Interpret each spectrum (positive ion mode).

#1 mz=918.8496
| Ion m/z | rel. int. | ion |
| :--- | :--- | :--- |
| 95.086 | 1000 | C7H11+ |
| 619.567 | 994 | C40H75O4+ |
| 617.551 | 874 | C40H73O4+ |
| 81.071 | 772 | C6H9+ |
| 603.536 | 668 | C39H71O4+ |
| 109.102 | 615 | C8H13+ |
| 621.583 | 613 | C40H77O4+ |
| 83.086 | 536 | C6H11+ |
| 97.102 | 524 | C7H13+ |
| 71.086 | 468 | C5H11+ |
Call: triacylglycerol; TG 55:2; C58H108O6; [M+NH4]+. Retention time: 23.5 min. Collision energy 27.5.

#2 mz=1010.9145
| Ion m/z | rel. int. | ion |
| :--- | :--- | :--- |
| 95.086 | 1000 | C7H11+ |
| 81.071 | 903 | C6H9+ |
| 109.102 | 598 | C8H13+ |
| 711.630 | 526 | C47H83O4+ |
| 83.086 | 500 | C6H11+ |
| 121.102 | 500 |  |
| 97.102 | 431 | C7H13+ |
| 135.117 | 417 |  |
| 713.645 | 374 | C47H85O4+ |
| 687.630 | 362 | C45H83O4+ |
Call: Level 3: TG 62:5 | C65H116O6 | [M+NH4]+. Sum composition; the individual chains are not resolved. Retention time: 23.5 min. Collision energy 27.5.

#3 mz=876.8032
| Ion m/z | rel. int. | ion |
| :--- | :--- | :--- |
| 577.520 | 1000 | C37H69O4+ |
| 603.536 | 542 | C39H71O4+ |
| 95.086 | 382 | C7H11+ |
| 81.071 | 280 | C6H9+ |
| 83.086 | 269 | C6H11+ |
| 109.102 | 218 | C8H13+ |
| 97.102 | 214 | C7H13+ |
| 265.253 | 212 | C18H33O+ |
| 69.071 | 187 | C5H9+ |
| 71.086 | 165 | C5H11+ |
Call: Level 3: TG 52:2 | C55H102O6 | [M+NH4]+. Retention time: 23.4 min. Collision energy 27.5.

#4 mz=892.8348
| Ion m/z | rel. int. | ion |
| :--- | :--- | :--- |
| 591.536 | 1000 | C38H71O4+ |
| 593.552 | 875 | C38H73O4+ |
| 95.086 | 819 | C7H11+ |
| 605.552 | 669 | C39H73O4+ |
| 71.086 | 585 | C5H11+ |
| 81.071 | 556 | C6H9+ |
| 83.086 | 532 | C6H11+ |
| 97.102 | 521 | C7H13+ |
| 109.102 | 513 | C8H13+ |
| 85.102 | 441 | C6H13+ |
Call: Lipid: TG 53:1 (C56H106O6, [M+NH4]+). Sum composition; the individual chains are not resolved. Retention time: 23.6 min. Collision energy 27.5.

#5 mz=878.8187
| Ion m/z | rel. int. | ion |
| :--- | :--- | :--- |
| 577.520 | 1000 | C37H69O4+ |
| 579.536 | 912 | C37H71O4+ |
| 605.551 | 895 | C39H73O4+ |
| 95.086 | 596 | C7H11+ |
| 71.086 | 406 | C5H11+ |
| 81.071 | 405 | C6H9+ |
| 83.086 | 403 | C6H11+ |
| 109.102 | 403 | C8H13+ |
| 97.102 | 368 | C7H13+ |
| 85.102 | 317 | C6H13+ |
Call: Level 3: TG 52:1 | C55H104O6 | [M+NH4]+. Only the total of carbons and double bonds is known. Retention time: 23.4 min. Collision energy 27.5.

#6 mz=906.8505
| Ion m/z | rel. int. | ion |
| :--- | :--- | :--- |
| 605.551 | 1000 | C39H73O4+ |
| 95.086 | 576 | C7H11+ |
| 633.583 | 525 | C41H77O4+ |
| 607.566 | 480 |  |
| 81.071 | 406 | C6H9+ |
| 109.102 | 388 | C8H13+ |
| 83.086 | 382 | C6H11+ |
| 97.102 | 362 | C7H13+ |
| 71.086 | 350 | C5H11+ |
| 551.504 | 279 | C35H67O4+ |
Call: triacylglycerol; TG 54:1; C57H108O6; [M+NH4]+. Retention time: 23.6 min. Collision energy 27.5.

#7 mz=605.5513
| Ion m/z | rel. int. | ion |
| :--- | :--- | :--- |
| 95.086 | 1000 | C7H11+ |
| 57.071 | 793 | C4H9+ |
| 71.086 | 749 | C5H11+ |
| 81.071 | 743 | C6H9+ |
| 83.086 | 706 | C6H11+ |
| 605.552 | 625 | precursor |
| 97.102 | 620 | C7H13+ |
| 109.102 | 609 | C8H13+ |
| 69.071 | 567 | C5H9+ |
| 85.102 | 527 | C6H13+ |
Call: Ion C39H73O4+, likely [M+H-H2O]+ of C39H74O5; structure open. (p = 0.96). Retention time: 23.5 min. Collision energy 27.5.

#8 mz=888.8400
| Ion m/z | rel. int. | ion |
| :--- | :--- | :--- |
| 71.086 | 1000 | C5H11+ |
| 85.102 | 782 | C6H13+ |
| 95.086 | 388 | C7H11+ |
| 81.071 | 330 | C6H9+ |
| 603.536 | 307 | C39H71O4+ |
| 83.086 | 303 | C6H11+ |
| 97.102 | 277 | C7H13+ |
| 69.071 | 247 | C5H9+ |
| 109.102 | 247 | C8H13+ |
| 601.520 | 241 |  |
Call: Ion formula probably C57H110NO5+. Retention time: 23.4 min. Collision energy 27.5.

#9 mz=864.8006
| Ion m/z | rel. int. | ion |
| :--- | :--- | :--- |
| 591.536 | 1000 | C38H71O4+ |
| 563.505 | 940 | C36H67O4+ |
| 95.086 | 646 | C7H11+ |
| 579.536 | 580 | C37H71O4+ |
| 81.071 | 500 | C6H9+ |
| 71.086 | 433 | C5H11+ |
| 109.102 | 373 | C8H13+ |
| 85.102 | 323 | C6H13+ |
| 97.102 | 322 | C7H13+ |
| 83.086 | 320 | C6H11+ |
Call: Level 3: TG 51:1 | C54H102O6 | [M+NH4]+. Only the total of carbons and double bonds is known. Retention time: 23.5 min. Collision energy 27.5.

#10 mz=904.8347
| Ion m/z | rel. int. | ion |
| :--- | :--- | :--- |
| 605.551 | 1000 | C39H73O4+ |
| 603.536 | 719 | C39H71O4+ |
| 95.086 | 508 | C7H11+ |
| 81.071 | 375 | C6H9+ |
| 83.086 | 295 | C6H11+ |
| 109.102 | 294 | C8H13+ |
| 97.102 | 286 | C7H13+ |
| 265.253 | 228 | C18H33O+ |
| 69.071 | 205 | C5H9+ |
| 71.086 | 204 | C5H11+ |
Call: triacylglycerol; TG 54:2; C57H106O6; [M+NH4]+. Retention time: 23.6 min. Collision energy 27.5.

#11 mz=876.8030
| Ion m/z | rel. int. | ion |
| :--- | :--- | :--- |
| 577.520 | 1000 | C37H69O4+ |
| 603.536 | 555 | C39H71O4+ |
| 95.086 | 385 | C7H11+ |
| 81.071 | 287 | C6H9+ |
| 83.086 | 264 | C6H11+ |
| 71.086 | 250 | C5H11+ |
| 109.102 | 238 | C8H13+ |
| 265.253 | 220 | C18H33O+ |
| 97.102 | 214 | C7H13+ |
| 69.071 | 194 | C5H9+ |
Call: Lipid: TG 52:2 (C55H102O6, [M+NH4]+). Retention time: 23.6 min. Collision energy 27.5.

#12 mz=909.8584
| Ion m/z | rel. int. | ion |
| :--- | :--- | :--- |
| 607.559 | 1000 |  |
| 608.563 | 980 | C38H74NO4+ |
| 95.086 | 979 | C7H11+ |
| 81.071 | 719 | C6H9+ |
| 109.102 | 668 | C8H13+ |
| 83.086 | 660 | C6H11+ |
| 97.102 | 628 | C7H13+ |
| 71.086 | 623 | C5H11+ |
| 606.555 | 511 |  |
| 85.102 | 462 | C6H13+ |
Call: Ion formula C56H113N2O6+; adduct and structure open. This ion alone may not settle the call. (p = 0.96). Retention time: 23.6 min. Collision energy 27.5.

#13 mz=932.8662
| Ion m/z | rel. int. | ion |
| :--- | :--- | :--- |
| 633.583 | 1000 | C41H77O4+ |
| 605.552 | 954 | C39H73O4+ |
| 95.086 | 855 | C7H11+ |
| 631.567 | 807 | C41H75O4+ |
| 81.071 | 621 | C6H9+ |
| 83.086 | 605 | C6H11+ |
| 97.102 | 570 | C7H13+ |
| 109.102 | 522 | C8H13+ |
| 69.071 | 391 | C5H9+ |
| 71.086 | 354 | C5H11+ |
Call: triacylglycerol; TG 56:2; C59H110O6; [M+NH4]+. Sum composition; the individual chains are not resolved. Retention time: 23.5 min. Collision energy 27.5.

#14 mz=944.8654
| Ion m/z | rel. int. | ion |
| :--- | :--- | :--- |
| 95.086 | 1000 | C7H11+ |
| 81.071 | 840 | C6H9+ |
| 647.599 | 729 | C42H79O4+ |
| 645.583 | 626 | C42H77O4+ |
| 109.102 | 609 | C8H13+ |
| 83.086 | 543 | C6H11+ |
| 67.055 | 464 | C5H7+ |
| 97.102 | 457 | C7H13+ |
| 601.520 | 378 | C39H69O4+ |
| 121.102 | 364 |  |
Call: Level 3: TG 57:3 | C60H110O6 | [M+NH4]+. Retention time: 23.5 min. Collision energy 27.5.

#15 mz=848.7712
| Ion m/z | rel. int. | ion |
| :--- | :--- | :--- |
| 549.489 | 1000 | C35H65O4+ |
| 575.504 | 787 | C37H67O4+ |
| 95.086 | 675 | C7H11+ |
| 81.071 | 517 | C6H9+ |
| 577.520 | 511 | C37H69O4+ |
| 83.086 | 445 | C6H11+ |
| 109.102 | 413 | C8H13+ |
| 71.086 | 365 | C5H11+ |
| 97.102 | 357 | C7H13+ |
| 69.071 | 287 | C5H9+ |
Call: Level 3: TG 50:2 | C53H98O6 | [M+NH4]+. Retention time: 23.6 min. Collision energy 27.5.

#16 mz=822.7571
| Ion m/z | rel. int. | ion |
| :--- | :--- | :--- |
| 549.489 | 1000 | C35H65O4+ |
| 523.473 | 789 | C33H63O4+ |
| 95.086 | 651 | C7H11+ |
| 577.520 | 565 | C37H69O4+ |
| 71.086 | 512 | C5H11+ |
| 57.070 | 494 | C4H9+ |
| 81.071 | 438 | C6H9+ |
| 109.102 | 417 | C8H13+ |
| 85.102 | 402 | C6H13+ |
| 83.086 | 401 | C6H11+ |
Call: Level 3: TG 48:1 | C51H96O6 | [M+NH4]+. Sum composition; the individual chains are not resolved. Retention time: 23.4 min. Collision energy 27.5.

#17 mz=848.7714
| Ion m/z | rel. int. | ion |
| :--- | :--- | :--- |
| 549.489 | 1000 | C35H65O4+ |
| 95.086 | 917 | C7H11+ |
| 575.505 | 830 | C37H67O4+ |
| 577.520 | 814 | C37H69O4+ |
| 81.071 | 685 | C6H9+ |
| 83.086 | 600 | C6H11+ |
| 109.102 | 553 | C8H13+ |
| 97.102 | 445 | C7H13+ |
| 71.086 | 444 | C5H11+ |
| 69.071 | 388 | C5H9+ |
Call: triacylglycerol; TG 50:2; C53H98O6; [M+NH4]+. Retention time: 23.4 min. Collision energy 27.5.

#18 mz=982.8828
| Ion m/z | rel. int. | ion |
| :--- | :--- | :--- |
| 95.086 | 1000 | C7H11+ |
| 81.071 | 826 | C6H9+ |
| 635.598 | 635 | C41H79O4+ |
| 109.102 | 607 | C8H13+ |
| 71.086 | 540 | C5H11+ |
| 85.102 | 451 | C6H13+ |
| 131.086 | 441 | C10H11+ |
| 83.086 | 440 | C6H11+ |
| 681.583 | 407 | C45H77O4+ |
| 97.102 | 402 | C7H13+ |
Call: Level 3: TG 60:5 | C63H112O6 | [M+NH4]+. Sum composition; the individual chains are not resolved. Retention time: 23.6 min. Collision energy 27.5.

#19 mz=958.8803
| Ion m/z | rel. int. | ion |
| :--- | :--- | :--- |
| 659.599 | 1000 | C43H79O4+ |
| 95.086 | 584 | C7H11+ |
| 603.536 | 535 | C39H71O4+ |
| 81.071 | 493 | C6H9+ |
| 83.086 | 419 | C6H11+ |
| 109.102 | 378 | C8H13+ |
| 97.102 | 368 | C7H13+ |
| 631.567 | 336 | C41H75O4+ |
| 69.071 | 316 | C5H9+ |
| 135.117 | 274 |  |
Call: triacylglycerol; TG 58:3; C61H112O6; [M+NH4]+. Sum composition; the individual chains are not resolved. Retention time: 23.5 min. Collision energy 27.5.

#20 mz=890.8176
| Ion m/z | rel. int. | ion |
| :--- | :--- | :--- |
| 591.536 | 1000 | C38H71O4+ |
| 95.086 | 618 | C7H11+ |
| 589.520 | 617 | C38H69O4+ |
| 81.071 | 493 | C6H9+ |
| 605.551 | 415 | C39H73O4+ |
| 109.102 | 366 | C8H13+ |
| 97.102 | 364 | C7H13+ |
| 83.086 | 342 | C6H11+ |
| 71.086 | 268 | C5H11+ |
| 123.117 | 230 |  |
Call: [M+NH4]+ of TG 53:2, C56H104O6 (rule-based lipid annotation). Sum composition; the individual chains are not resolved. Retention time: 23.4 min. Collision energy 27.5.

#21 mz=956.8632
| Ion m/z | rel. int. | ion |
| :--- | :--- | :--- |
| 655.567 | 1000 | C43H75O4+ |
| 95.086 | 996 | C7H11+ |
| 607.567 | 968 | C39H75O4+ |
| 81.071 | 810 | C6H9+ |
| 71.086 | 620 | C5H11+ |
| 109.102 | 579 | C8H13+ |
| 83.086 | 495 | C6H11+ |
| 85.102 | 459 | C6H13+ |
| 97.102 | 456 | C7H13+ |
| 67.055 | 412 | C5H7+ |
Call: Ion formula probably C61H114NO6+. Retention time: 23.5 min. Collision energy 27.5.

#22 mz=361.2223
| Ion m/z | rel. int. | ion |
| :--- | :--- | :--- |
| 129.019 | 1000 | C5H5O4+ |
| 185.081 | 440 | C9H13O4+ |
| 157.014 | 75 | C6H5O5+ |
| 245.139 | 58 |  |
| 189.076 | 31 |  |
Call: Neutral formula C18H32O7 ([M+H]+); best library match Tributyl citrate, SMILES CCCCOC(=O)CC(O)(CC(=O)OCCCC)C(=O)OCCCC. Isomers are not excluded. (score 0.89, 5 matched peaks). Retention time: 23.6 min. Collision energy 27.5.

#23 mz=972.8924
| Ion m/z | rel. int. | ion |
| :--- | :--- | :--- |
| 674.618 | 1000 |  |
| 95.086 | 738 | C7H11+ |
| 81.071 | 656 | C6H9+ |
| 83.086 | 568 | C6H11+ |
| 97.102 | 547 | C7H13+ |
| 109.102 | 475 | C8H13+ |
| 604.539 | 469 |  |
| 673.614 | 410 | C44H81O4+ |
| 69.071 | 398 | C5H9+ |
| 121.102 | 323 |  |
Call: [M+NH4]+ of TG 59:3, C62H114O6 (rule-based lipid annotation). Only the total of carbons and double bonds is known. Retention time: 23.6 min. Collision energy 27.5.

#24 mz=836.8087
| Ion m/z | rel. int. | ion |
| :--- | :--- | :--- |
| 71.086 | 1000 | C5H11+ |
| 85.102 | 723 | C6H13+ |
| 563.541 | 206 | C37H71O3+ |
| 83.086 | 189 | C6H11+ |
| 97.102 | 176 | C7H13+ |
| 537.525 | 157 | C35H69O3+ |
| 69.071 | 147 | C5H9+ |
| 95.086 | 139 | C7H11+ |
| 99.117 | 134 | C7H15+ |
| 577.520 | 106 |  |
Call: Ion C53H106NO5+, likely [M+NH4]+ of C53H102O5; structure open. (p = 0.97). Retention time: 23.5 min. Collision energy 27.5.

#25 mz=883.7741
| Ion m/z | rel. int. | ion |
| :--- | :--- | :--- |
| 883.774 | 1000 | precursor |
| 599.502 | 158 | C37H68NaO4+ |
| 627.533 | 141 | C39H72NaO4+ |
| 577.520 | 128 |  |
| 605.552 | 123 |  |
| 579.536 | 115 |  |
| 601.518 | 113 | C37H70NaO4+ |
| 95.086 | 80 | C7H11+ |
| 71.086 | 58 | C5H11+ |
| 109.102 | 56 | C8H13+ |
Call: Ion C55H104NaO6+, likely [M+Na]+ of C55H104O6; structure open. Likely class: Glycerolipids. (p = 0.96). Retention time: 23.4 min. Collision energy 27.5.

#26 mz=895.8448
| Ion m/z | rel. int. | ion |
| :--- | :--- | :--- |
| 95.086 | 1000 | C7H11+ |
| 71.086 | 795 | C5H11+ |
| 594.549 | 724 | C37H72NO4+ |
| 81.071 | 706 | C6H9+ |
| 593.543 | 702 |  |
| 83.086 | 639 | C6H11+ |
| 97.102 | 598 | C7H13+ |
| 595.558 | 598 |  |
| 85.102 | 566 | C6H13+ |
| 109.102 | 565 | C8H13+ |
Call: Ion formula C55H111N2O6+; adduct and structure open. This ion alone may not settle the call. (p = 0.96). Retention time: 23.5 min. Collision energy 27.5.

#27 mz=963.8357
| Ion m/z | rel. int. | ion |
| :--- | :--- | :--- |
| 963.837 | 1000 | precursor |
| 681.580 | 90 | C43H78NaO4+ |
| 625.517 | 80 | C39H70NaO4+ |
| 95.086 | 69 | C7H11+ |
| 679.564 | 64 | C43H76NaO4+ |
| 659.598 | 64 |  |
| 81.071 | 59 | C6H9+ |
| 603.536 | 51 |  |
| 109.102 | 44 | C8H13+ |
| 97.102 | 40 | C7H13+ |
Call: Ion formula probably C61H112NaO6+. Retention time: 23.5 min. Collision energy 27.5.

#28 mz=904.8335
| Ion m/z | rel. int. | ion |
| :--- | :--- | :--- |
| 603.536 | 1000 | C39H71O4+ |
| 605.551 | 915 | C39H73O4+ |
| 95.086 | 557 | C7H11+ |
| 81.071 | 434 | C6H9+ |
| 109.102 | 359 | C8H13+ |
| 607.567 | 335 | C39H75O4+ |
| 83.086 | 324 | C6H11+ |
| 97.102 | 301 | C7H13+ |
| 71.086 | 278 | C5H11+ |
| 67.055 | 224 | C5H7+ |
Call: triacylglycerol; TG 54:2; C57H106O6; [M+NH4]+. Only the total of carbons and double bonds is known. Retention time: 23.4 min. Collision energy 27.5.

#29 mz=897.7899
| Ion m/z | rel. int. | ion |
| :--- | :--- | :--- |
| 897.790 | 1000 | precursor |
| 613.517 | 116 | C38H70NaO4+ |
| 591.536 | 101 |  |
| 627.533 | 84 | C39H72NaO4+ |
| 593.551 | 84 |  |
| 95.086 | 82 | C7H11+ |
| 615.533 | 80 | C38H72NaO4+ |
| 605.551 | 75 |  |
| 83.086 | 59 | C6H11+ |
| 81.071 | 57 | C6H9+ |
Call: Ion C56H106NaO6+, likely [M+Na]+ of C56H106O6; structure open. (p = 0.94). Retention time: 23.5 min. Collision energy 27.5.

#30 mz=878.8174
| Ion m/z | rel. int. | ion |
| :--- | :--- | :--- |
| 577.520 | 1000 | C37H69O4+ |
| 579.535 | 913 |  |
| 605.551 | 894 | C39H73O4+ |
| 95.086 | 682 | C7H11+ |
| 83.086 | 449 | C6H11+ |
| 81.071 | 442 | C6H9+ |
| 71.086 | 435 | C5H11+ |
| 109.102 | 432 | C8H13+ |
| 97.102 | 388 | C7H13+ |
| 85.102 | 338 | C6H13+ |
Call: Level 3: TG 52:1 | C55H104O6 | [M+NH4]+. Retention time: 23.6 min. Collision energy 27.5.

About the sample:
Species: Homo sapiens
Mass spectrometer: Thermo Q Exactive Orbitrap
Study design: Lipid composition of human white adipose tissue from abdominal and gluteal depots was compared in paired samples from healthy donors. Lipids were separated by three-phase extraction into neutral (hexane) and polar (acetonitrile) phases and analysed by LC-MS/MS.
Material: adipose tissue
Clinical group: healthy
Extract: hexane phase (neutral lipids)
Sample: sample source: Abdominal WAT; extraction phase: HEX
Title: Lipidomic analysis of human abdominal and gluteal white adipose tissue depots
